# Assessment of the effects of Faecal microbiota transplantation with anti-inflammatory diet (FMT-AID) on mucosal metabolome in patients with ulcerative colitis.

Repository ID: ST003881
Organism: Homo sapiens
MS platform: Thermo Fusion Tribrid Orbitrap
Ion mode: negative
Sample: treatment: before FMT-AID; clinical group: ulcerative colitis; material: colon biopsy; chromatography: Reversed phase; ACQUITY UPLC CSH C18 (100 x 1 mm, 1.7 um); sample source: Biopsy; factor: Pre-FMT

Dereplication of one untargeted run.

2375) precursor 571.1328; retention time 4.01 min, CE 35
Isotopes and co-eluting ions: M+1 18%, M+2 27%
135.030: 17 [C5H3N4O-]
267.072: 100
303.049: 9
ID: Ion formula C20H24ClN8O10-; adduct and structure open. This ion alone may not settle the call.

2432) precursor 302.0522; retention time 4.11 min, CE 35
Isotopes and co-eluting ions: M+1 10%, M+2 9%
99.945: 2
110.024: 100 [C5H4NO2-]
111.008: 4 [C5H3O3-]
128.035: 21 [C5H6NO3-]
145.930: 4
196.060: 4
240.051: 16 [C10H10NO6- (CH2O3 lost)]
243.859: 2
284.040: 2
ID: Likely formula C11H13NO9 ([M-H]-, ion C11H12NO9-).
Possible structures for C11H13NO9 [M-H]- (probability): 12% O=C(O)CCC(C(=O)O)N1C(=O)CC(O)(CC(=O)O)C1=O | 11% O=C(O)C=C(CC(=O)NC(CCC(=O)O)C(=O)O)C(=O)O (in silico) | 77% something else

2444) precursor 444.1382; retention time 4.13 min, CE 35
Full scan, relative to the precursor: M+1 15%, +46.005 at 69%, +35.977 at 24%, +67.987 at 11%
70.953: 4
96.959: 5
133.015: 16
150.041: 100 [C5H4N5O-]
174.059: 4
192.987: 4
207.928: 4
266.912: 4
444.136: 28 [precursor]
ID: Likely formula C16H23N5O10 ([M-H]-, ion C16H22N5O10-).

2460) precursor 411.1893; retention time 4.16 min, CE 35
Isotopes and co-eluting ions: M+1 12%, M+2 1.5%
82.029: 3
88.040: 11 [C3H6NO2-]
113.071: 3 [C5H9N2O-]
114.055: 13 [C5H8NO2-]
128.035: 4 [C5H6NO3-]
138.055: 8 [C7H8NO2-]
141.103: 5 [C7H13N2O-]
153.066: 3
181.097: 8 [C9H13N2O2-]
185.092: 75 [C8H13N2O3-]
225.087: 5 [C10H13N2O4-]
296.124: 2
393.176: 2
411.187: 100 [precursor]
ID: Likely formula C18H28N4O7 ([M-H]-, ion C18H27N4O7-). Class: Polypeptides.
Possible structures for C18H28N4O7 [M-H]- (probability): 10% CC(NC(=O)C1CCCN1C(=O)C1CCCN1C(=O)C(N)CCC(=O)O)C(=O)O (in silico) | 8% CC(NC(=O)C1CCCN1C(=O)C(CCC(=O)O)NC(=O)C1CCCN1)C(=O)O (in silico) | 82% something else

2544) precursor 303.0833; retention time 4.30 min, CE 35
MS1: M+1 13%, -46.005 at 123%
78.950: 9
125.035: 31 [C5H5N2O2-]
135.030: 20
167.046: 13 [C7H7N2O3-]
201.237: 10
257.077: 100 [C10H13N2O6- (CH2O2 lost)]
261.033: 9
300.698: 10
ID: Ion formula C11H15N2O8-; adduct and structure open.

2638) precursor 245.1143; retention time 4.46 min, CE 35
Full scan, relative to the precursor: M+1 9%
52.016: 5
75.040: 4
83.109: 5
88.985: 5
116.071: 89 [C5H10NO2-]
128.035: 100 [C5H6NO3-]
183.113: 10 [C9H15N2O2- (CH2O3 lost)]
218.075: 5
227.102: 14 [C10H15N2O4- (H2O lost)]
240.100: 5
245.113: 6 [precursor]
ID: Ion formula C10H17N2O5-; adduct and structure open.

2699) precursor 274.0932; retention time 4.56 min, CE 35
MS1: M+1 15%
56.997: 6 [C2HO2-]
67.924: 6
89.024: 100 [C3H5O3-]
100.040: 12 [C4H6NO2-]
112.040: 8 [C5H6NO2-]
134.983: 6
266.333: 6
274.092: 93 [precursor]
ID: Likely formula C11H17NO7 ([M-H]-, ion C11H16NO7-).
Possible structures for C11H17NO7 [M-H]- (probability): 43% CC(O)=NC1C2OCC(O2)C(O)C1OC(C)C(=O)O | 6% CC(=O)NC1C2COC(O2)C(O)C1OC(C)C(=O)O | 51% something else

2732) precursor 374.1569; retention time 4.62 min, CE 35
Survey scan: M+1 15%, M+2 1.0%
82.029: 5 [C4H4NO-]
99.112: 3
116.071: 10 [C5H10NO2-]
127.051: 3
127.087: 5 [C6H11N2O-]
128.035: 100 [C5H6NO3-]
183.113: 31 [C9H15N2O2-]
200.766: 3
227.103: 71 [C10H15N2O4-]
239.066: 5 [C10H11N2O5-]
241.215: 3
338.134: 3
356.144: 5 [C15H22N3O7- (H2O lost)]
374.155: 38 [precursor]
ID: Likely formula C15H25N3O8 ([M-H]-, ion C15H24N3O8-).

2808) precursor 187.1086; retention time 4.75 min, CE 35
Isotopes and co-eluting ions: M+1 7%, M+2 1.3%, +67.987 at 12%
67.035: 5
73.040: 21 [C2H5N2O-]
78.004: 6
115.902: 44
125.096: 37
130.087: 100 [C6H12NO2- (C2H3NO lost)]
142.913: 28
143.118: 55 [C7H15N2O- (CO2 lost)]
180.100: 7
187.108: 79 [precursor]
ID: Likely formula C8H16N2O3 ([M-H]-, ion C8H15N2O3-).
Possible structures for C8H16N2O3 [M-H]- (probability): 38% Gly-Leu, CC(C)CC(NC(=O)CN)C(=O)O | 6% Gly-Ile, CCC(C)C(NC(=O)CN)C(=O)O | 56% something else

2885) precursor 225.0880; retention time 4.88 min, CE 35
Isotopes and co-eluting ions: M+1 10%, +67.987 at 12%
82.029: 84 [C4H4NO-]
89.024: 12 [C3H5O3-]
104.927: 9
112.040: 18 [C5H6NO2-]
153.066: 13 [C7H9N2O2- (C3H4O2 lost)]
179.055: 13
181.097: 100 [C9H13N2O2- (CO2 lost)]
207.811: 10
225.087: 68 [precursor]
ID: Likely formula C10H14N2O4 ([M-H]-, ion C10H13N2O4-).
Possible structures for C10H14N2O4 [M-H]- (probability): 45% PyroGlu-Pro, O=C1CCC(C(=O)N2CCCC2C(=O)O)N1 | 9% O=C(O)C1CCC(=O)N1C(=O)C1CCCN1 | 5% CC1NC(C(=O)N2CCCC2C(=O)O)=CO1 | 4% Cc1ocnc1C(=O)NC(C(=O)O)C(C)C | 4% Cc1coc(C(=O)NC(C(=O)O)C(C)C)n1 | 33% something else

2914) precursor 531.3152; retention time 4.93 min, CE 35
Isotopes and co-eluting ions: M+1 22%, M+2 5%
59.034: 3
145.098: 19 [C6H13N2O2-]
158.129: 5 [C7H16N3O-]
169.097: 3 [C8H13N2O2-]
186.124: 20 [C8H16N3O2-]
198.123: 4 [C9H16N3O2-]
202.119: 6 [C8H16N3O3-]
216.134: 4 [C9H18N3O3-]
257.197: 9 [C12H25N4O2-]
370.281: 5 [C18H36N5O3-]
471.292: 15 [C21H39N6O6- (C2H4O2 lost)]
483.291: 6 [C22H39N6O6- (CH4O2 lost)]
501.302: 31 [C22H41N6O7- (CH2O lost)]
531.313: 100 [precursor]
ID: Ion formula C23H43N6O8-; adduct and structure open.

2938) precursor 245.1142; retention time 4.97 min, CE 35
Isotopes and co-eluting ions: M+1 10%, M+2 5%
54.893: 4
109.016: 10
112.076: 6 [C6H10NO-]
113.035: 15 [C4H5N2O2-]
114.055: 11 [C5H8NO2-]
114.091: 4 [C6H12NO-]
116.928: 5
130.087: 100 [C6H12NO2-]
140.071: 15 [C7H10NO2-]
156.102: 6 [C8H14NO2- (C2H3NO3 lost)]
166.086: 5 [C9H12NO2- (CH5NO3 lost)]
183.113: 18 [C9H15N2O2- (CH2O3 lost)]
210.076: 20 [C10H12NO4- (H2O + NH3 lost)]
227.102: 35 [C10H15N2O4- (H2O lost)]
ID: Likely formula C10H18N2O5 ([M-H]-, ion C10H17N2O5-). Class: Carboxylic acids and derivatives.
Possible structures for C10H18N2O5 [M-H]- (probability): 16% aspartylleucine, CC(C)CC(NC(=O)C(N)CC(=O)O)C(=O)O | 14% Asp-Ile, CCC(C)C(NC(=O)C(N)CC(=O)O)C(=O)O | 70% something else

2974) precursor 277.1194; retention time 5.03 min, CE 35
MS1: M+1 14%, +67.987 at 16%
107.050: 69 [C7H7O-]
114.055: 85 [C5H8NO2-]
130.050: 13 [C5H8NO3-]
148.806: 15
148.813: 12
148.844: 7
148.851: 9
160.076: 9 [C10H10NO-]
171.076: 23 [C7H11N2O3-]
216.102: 8 [C13H14NO2- (CH3NO2 lost)]
224.885: 7
233.128: 8 [C13H17N2O2- (CO2 lost)]
239.172: 7
277.118: 100 [precursor]
ID: Ion formula C14H17N2O4-; adduct and structure open.

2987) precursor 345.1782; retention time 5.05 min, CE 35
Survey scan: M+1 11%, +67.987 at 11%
73.040: 27 [C2H5N2O-]
74.024: 25 [C2H4NO2-]
87.056: 23 [C3H7N2O-]
130.087: 25 [C6H12NO2-]
134.018: 21
150.041: 49
151.045: 56
169.097: 21 [C8H13N2O2-]
200.140: 82 [C9H18N3O2-]
271.013: 23
277.118: 43
299.100: 45
301.151: 100 [C12H21N4O5- (C2H4O lost)]
345.176: 51 [precursor]
ID: Likely formula C14H26N4O6 ([M-H]-, ion C14H25N4O6-).

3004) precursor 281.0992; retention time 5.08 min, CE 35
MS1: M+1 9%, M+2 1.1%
61.988: 100
88.040: 21 [C3H6NO2-]
165.092: 6
180.174: 6
181.856: 6
201.214: 7
218.103: 33
ID: Ion formula C9H17N2O8-; adduct and structure open.

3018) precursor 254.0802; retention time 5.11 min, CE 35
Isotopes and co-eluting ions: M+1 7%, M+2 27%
88.040: 86 [C3H6NO2-]
98.039: 7
117.927: 8
124.007: 15
146.081: 51 [C6H12NO3-]
216.052: 8
217.849: 8
218.103: 100 [C9H16NO5- (HCl lost)]
ID: pantothenic acid, CC(C)(CO)C(O)C(=O)NCCC(=O)O; C9H17NO5, [M+Cl]-. No standard was run. Class: Organooxygen compounds.
Possible structures for C9H17NO5 [M+Cl]- (probability): 95% pantothenic acid, CC(C)(CO)C(O)C(=O)NCCC(=O)O | 5% something else

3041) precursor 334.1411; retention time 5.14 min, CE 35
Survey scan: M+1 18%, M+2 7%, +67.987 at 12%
58.950: 7
68.025: 8
69.084: 7
74.024: 100 [C2H4NO2-]
82.029: 8 [C4H4NO-]
125.071: 14 [C6H9N2O-]
141.066: 7 [C6H9N2O2-]
143.082: 14 [C6H11N2O2-]
164.071: 11 [C9H10NO2-]
187.072: 45 [C7H11N2O4-]
198.092: 11 [C13H12NO-]
229.023: 7
334.140: 73 [precursor]
ID: Best ion formula, uncertain: C16H20N3O5-.
Possible structures for C16H21N3O5 [M-H]- (probability): 13% Tyr-Pro-Gly, NC(Cc1ccc(O)cc1)C(=O)N1CCCC1C(=O)NCC(=O)O | 11% NC(Cc1ccccc1)C(=O)N1CC(O)CC1C(=O)NCC(=O)O (in silico) | 76% something else

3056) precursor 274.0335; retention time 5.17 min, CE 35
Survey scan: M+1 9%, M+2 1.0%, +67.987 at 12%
130.087: 3
143.118: 7
147.032: 3
160.040: 100 [C9H6NO2-]
162.055: 54 [C9H8NO2-]
188.035: 3
206.045: 83 [C10H8NO4- (CHNaO2 lost)]
228.027: 6 [C10H7NNaO4- (CH2O2 lost)]
ID: Ion formula C11H9NNaO6-; adduct and structure open. This ion alone may not settle the call.

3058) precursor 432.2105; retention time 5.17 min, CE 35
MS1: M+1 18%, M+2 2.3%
74.024: 6 [C2H4NO2-]
130.061: 19 [C4H8N3O2-]
131.045: 6 [C4H7N2O3-]
160.072: 7 [C5H10N3O3-]
165.102: 5 [C9H13N2O-]
169.097: 5 [C8H13N2O2-]
200.140: 21 [C9H18N3O2-]
222.124: 8 [C11H16N3O2-]
257.161: 11 [C11H21N4O3-]
314.182: 6 [C13H24N5O4-]
331.161: 8 [C13H23N4O6-]
358.172: 16 [C14H24N5O6- (C3H6O2 lost)]
388.182: 56 [C15H26N5O7- (C2H4O lost)]
432.208: 100 [precursor]
ID: Ion formula C17H30N5O8-; adduct and structure open.

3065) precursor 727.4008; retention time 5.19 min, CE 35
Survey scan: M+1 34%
109.016: 62 [C5H3NO2-•]
181.097: 27 [C9H13N2O2-]
184.108: 44 [C8H14N3O2-]
223.119: 25 [C10H15N4O2-]
225.087: 57 [C10H13N2O4-]
228.171: 19 [C11H22N3O2-]
241.130: 31 [C10H17N4O3-]
285.192: 26 [C13H25N4O3-]
453.281: 100 [C21H37N6O5-]
581.292: 23
679.376: 28 [C31H51N8O9- (CH4O2 lost)]
697.387: 22 [C31H53N8O10- (CH2O lost)]
709.386: 39 [C32H53N8O10- (H2O lost)]
727.397: 67 [precursor]
ID: Likely formula C32H56N8O11 ([M-H]-, ion C32H55N8O11-).
Possible structures for C32H56N8O11 [M-H]- (probability): 11% CC(C)CC(NC(=O)C(N)C(C)C)C(=O)NC(CO)C(=O)N1CCCC1C(=O)NC(C)C(=O)NC(CC(=O)O)C(=O)NC(CCCCN)C(=O)O | 89% something else

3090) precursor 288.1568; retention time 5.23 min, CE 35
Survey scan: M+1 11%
73.040: 6 [C2H5N2O-]
87.056: 4 [C3H7N2O-]
113.035: 12 [C4H5N2O2-]
127.050: 5 [C5H7N2O2-]
130.087: 100 [C6H12NO2-]
143.118: 21 [C7H15N2O-]
153.919: 8
157.061: 6 [C6H9N2O3-]
157.134: 51 [C8H17N2O-]
200.139: 10 [C9H18N3O2- (C3H4O3 lost)]
214.155: 14 [C10H20N3O2- (C2H2O3 lost)]
244.129: 43 [C10H18N3O4- (C2H4O lost)]
258.145: 15 [C11H20N3O4- (CH2O lost)]
288.155: 44 [precursor]
ID: Likely formula C12H23N3O5 ([M-H]-, ion C12H22N3O5-).
Possible structures for C12H23N3O5 [M-H]- (probability): 13% Ser-Ala-Ile, CCC(C)C(NC(=O)C(C)NC(=O)C(N)CO)C(=O)O | 10% Ser-Ala-Leu, CC(C)CC(NC(=O)C(C)NC(=O)C(N)CO)C(=O)O | 77% something else

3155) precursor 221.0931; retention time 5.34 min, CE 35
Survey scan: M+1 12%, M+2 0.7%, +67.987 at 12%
50.080: 5
52.046: 5
54.899: 5
73.040: 100 [C2H5N2O-]
74.060: 5 [C3H8NO-]
81.874: 5
89.047: 5
91.055: 6 [C7H7-]
96.982: 5
108.045: 5 [C6H6NO-]
147.044: 36 [C9H7O2- (C2H6N2O lost)]
164.071: 41 [C9H10NO2- (C2H3NO lost)]
175.024: 8
221.092: 61 [precursor]
ID: Ion formula C11H13N2O3-; adduct and structure open.

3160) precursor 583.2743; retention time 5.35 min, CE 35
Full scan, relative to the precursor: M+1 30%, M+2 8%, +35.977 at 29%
74.024: 4 [C2H4NO2-]
96.959: 4
102.055: 6 [C4H8NO2-]
113.071: 7 [C5H9N2O-]
128.035: 59 [C5H6NO3-]
146.045: 16 [C5H8NO4-]
153.066: 20 [C7H9N2O2-]
226.155: 6 [C11H20N3O2-]
349.185: 5
424.220: 17
454.229: 19 [C20H32N5O7-]
553.261: 5 [C24H37N6O9- (CH2O lost)]
565.260: 4 [C25H37N6O9- (H2O lost)]
583.271: 100 [precursor]
ID: Likely formula C25H40N6O10 ([M-H]-, ion C25H39N6O10-).

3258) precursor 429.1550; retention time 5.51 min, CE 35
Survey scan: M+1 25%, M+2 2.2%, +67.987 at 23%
74.024: 4
116.050: 16 [C8H6N-]
130.065: 6 [C9H8N-]
142.065: 6 [C10H8N-]
159.092: 5 [C10H11N2-]
180.066: 4 [C9H10NO3-]
203.082: 100 [C11H11N2O2-]
225.063: 70 [C11H10N2NaO2-]
366.165: 6
393.176: 13
393.314: 2
398.138: 2
429.153: 55 [precursor]
ID: Ion formula C22H22N4NaO4-; adduct and structure open. This ion alone may not settle the call.

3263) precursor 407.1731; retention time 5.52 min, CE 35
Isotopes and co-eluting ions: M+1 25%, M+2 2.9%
74.024: 3
112.985: 2
116.050: 13 [C8H6N-]
142.065: 3
148.810: 2
159.092: 6 [C10H11N2-]
203.082: 100 [C11H11N2O2-]
225.063: 8
271.069: 5
293.050: 3
ID: Ion formula C22H23N4O4-; adduct and structure open. Class: Carboxylic acids and derivatives.

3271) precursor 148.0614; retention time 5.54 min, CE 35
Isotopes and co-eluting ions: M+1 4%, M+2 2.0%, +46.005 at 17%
54.047: 15
59.888: 14
70.029: 52 [C3H4NO- (C2H6O3 lost)]
120.066: 100 [C4H10NO3- (CO lost)]
130.050: 18 [C5H8NO3- (H2O lost)]
134.060: 16
135.974: 17
148.061: 20 [precursor]
ID: Best ion formula, uncertain: C5H10NO4-.
Possible structures for C5H11NO4 [M-H]- (probability): 35% N-[1,3-dihydroxy-2-(hydroxymethyl)propan-2-yl]formamide, O=CNC(CO)(CO)CO | 10% N-(2,3,4-trihydroxybutyl)formamide, O=CNCC(O)C(O)CO | 4% N-(1,3,4-trihydroxybutan-2-yl)formamide, O=CNC(CO)C(O)CO | 51% something else

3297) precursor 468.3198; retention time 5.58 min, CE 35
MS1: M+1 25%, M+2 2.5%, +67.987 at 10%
52.035: 3
114.055: 2
129.103: 4 [C6H13N2O-]
145.097: 14 [C6H13N2O2-]
166.123: 3 [C10H16NO-]
170.129: 2
196.144: 2
197.165: 3 [C11H21N2O-]
198.160: 28 [C10H20N3O-]
214.191: 2
225.160: 10 [C12H21N2O2-]
242.150: 60 [C11H20N3O3-]
327.275: 2
468.317: 100 [precursor]
ID: Likely formula C23H43N5O5 ([M-H]-, ion C23H42N5O5-).
Possible structures for C23H43N5O5 [M-H]- (probability): 4% CCC(C)C(NC(=O)C(N)CC(C)C)C(=O)N1CCCC1C(=O)NC(CCCCN)C(=O)O (in silico) | 3% CCC(C)C(N)C(=O)NC(CC(C)C)C(=O)N1CCCC1C(=O)NC(CCCCN)C(=O)O (in silico) | 3% CCC(C)C(N)C(=O)NC(C(=O)N1CCCC1C(=O)NC(CCCCN)C(=O)O)C(C)CC (in silico) | 90% something else

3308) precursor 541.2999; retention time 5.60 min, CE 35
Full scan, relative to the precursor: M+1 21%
127.051: 10 [C5H7N2O2-]
145.097: 18 [C6H13N2O2-]
158.129: 5 [C7H16N3O-]
180.102: 3
202.119: 8 [C8H16N3O3-]
212.140: 3
222.124: 36 [C11H16N3O2-]
223.108: 10 [C11H15N2O3-]
229.166: 13 [C10H21N4O2-]
240.134: 45 [C11H18N3O3-]
273.156: 5 [C11H21N4O4-]
311.171: 3
497.271: 88 [C22H37N6O7- (C2H4O lost)]
541.297: 100 [precursor]
ID: Likely formula C24H42N6O8 ([M-H]-, ion C24H41N6O8-).

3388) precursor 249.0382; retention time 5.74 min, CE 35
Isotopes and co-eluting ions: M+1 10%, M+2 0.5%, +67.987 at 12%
72.993: 2
92.919: 3
112.985: 13 [C2H2NaO4-]
119.050: 14 [C8H7O-]
134.036: 2
135.044: 26 [C8H7O2-]
136.909: 2
163.039: 36 [C9H7O3- (CH3NaO3 lost)]
181.050: 100 [C9H9O4- (CHNaO2 lost)]
203.032: 9 [C9H8NaO4- (CH2O2 lost)]
ID: Ion formula C10H10NaO6-; adduct and structure open. This ion alone may not settle the call.

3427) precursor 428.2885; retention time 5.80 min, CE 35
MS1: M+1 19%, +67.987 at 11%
129.103: 24 [C6H13N2O-]
145.097: 43 [C6H13N2O2-]
152.071: 2 [C8H10NO2-]
169.097: 1
186.123: 2 [C8H16N3O2-]
214.191: 8 [C11H24N3O-]
240.171: 2 [C12H22N3O2-]
258.182: 5 [C12H24N3O3-]
271.213: 6
342.234: 2
384.296: 2
390.013: 1
428.286: 100 [precursor]
ID: Likely formula C20H39N5O5 ([M-H]-, ion C20H38N5O5-).

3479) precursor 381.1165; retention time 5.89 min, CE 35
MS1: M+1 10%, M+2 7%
51.022: 3
84.045: 4
94.084: 3
98.060: 5 [C5H8NO-]
101.940: 7
142.050: 24 [C6H8NO3-]
145.930: 8
148.043: 29 [C5H10NO2S-]
160.880: 3
185.778: 3
190.053: 100 [C7H12NO3S-]
333.128: 4
377.071: 3
ID: Ion formula C14H25N2O6S2-; adduct and structure open.

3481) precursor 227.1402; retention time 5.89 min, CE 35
78.958: 4
95.050: 26 [C6H7O-]
102.988: 4
114.055: 4 [C5H8NO2-]
130.983: 11
137.060: 100 [C8H9O2- (C3H10N2O lost)]
152.917: 6
158.978: 5
180.911: 5
181.050: 19
227.139: 4 [precursor]
ID: Likely formula C11H20N2O3 ([M-H]-, ion C11H19N2O3-). Class: Carboxylic acids and derivatives.
Possible structures for C11H20N2O3 [M-H]- (probability): 8% Leucylproline, CC(C)CC(N)C(=O)N1CCCC1C(=O)O | 4% H-Ile-Pro-OH, CCC(C)C(N)C(=O)N1CCCC1C(=O)O | 88% something else

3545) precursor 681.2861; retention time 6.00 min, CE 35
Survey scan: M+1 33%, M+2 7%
113.035: 5 [C4H5N2O2-]
130.061: 13 [C4H8N3O2-]
144.077: 5 [C5H10N3O2-]
164.071: 4 [C9H10NO2-]
169.072: 6 [C6H9N4O2-]
187.083: 12 [C6H11N4O3-]
201.098: 5 [C7H13N4O3-]
258.120: 6 [C9H16N5O4-]
315.141: 10 [C11H19N6O5-]
406.172: 3 [C18H24N5O6-]
577.235: 10 [C24H33N8O9-]
607.246: 13 [C25H35N8O10- (C3H6O2 lost)]
637.256: 14 [C26H37N8O11- (C2H4O lost)]
681.282: 100 [precursor]
ID: Ion formula C28H41N8O12-; adduct and structure open. Class: Polypeptides.
